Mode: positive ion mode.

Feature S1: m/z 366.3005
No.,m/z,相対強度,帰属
1,67.054,20,C5H7+
2,69.070,14,C5H9+
3,71.085,35,C5H11+
4,79.054,9,C6H7+
5,81.070,42,C6H9+
6,93.070,8,C7H9+
7,95.085,23,C7H11+
8,107.085,11,C8H11+
9,109.101,6,C8H13+
10,119.085,6,C9H11+
11,121.101,8,C9H13+
12,123.117,16,C9H15+
13,135.117,10,C10H15+
14,141.127,79,C9H17O+
15,237.185,10,C15H25O2+
16,275.275,6,
17,321.279,100,C21H37O2+ (CH3NO lost)
18,331.263,19,C22H35O2+ (H2O + NH3 lost)
19,338.306,16,C21H40NO2+ (CO lost)
20,348.290,9,C22H38NO2+ (H2O lost)
21,349.274,99,C22H37O3+ (NH3 lost)
22,366.300,24,C22H40NO3+ (precursor)
ID: Ion C22H40NO3+, likely [M+H]+ of C22H39NO3; structure open. (p = 0.84). It comes off at 590 s.

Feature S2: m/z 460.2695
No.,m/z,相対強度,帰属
1,69.033,2,
2,91.054,3,
3,107.085,10,C8H11+
4,119.085,100,C9H11+
5,129.055,3,
6,133.065,2,
7,135.080,23,C9H11O+
8,147.065,3,
9,281.138,7,C15H21O5+
10,295.117,1,
11,415.212,21,C24H31O6+ (C2H7N lost)
12,460.270,2,C26H38NO6+ (precursor)
ID: Precursor ion composition C26H38NO6+; no structure assigned. It comes off at 598 s.

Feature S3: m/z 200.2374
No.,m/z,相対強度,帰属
1,57.070,16,C4H9+
2,63.888,1,
3,71.085,8,C5H11+
4,85.101,3,C6H13+
5,200.237,100,C13H30N+ (precursor)
ID: The ion is C13H30N+. (p = 1.00). It comes off at 602 s.

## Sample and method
Instrument: Orbitrap Fusion Lumos
Method: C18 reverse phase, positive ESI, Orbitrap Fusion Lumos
Run type: blank
Project: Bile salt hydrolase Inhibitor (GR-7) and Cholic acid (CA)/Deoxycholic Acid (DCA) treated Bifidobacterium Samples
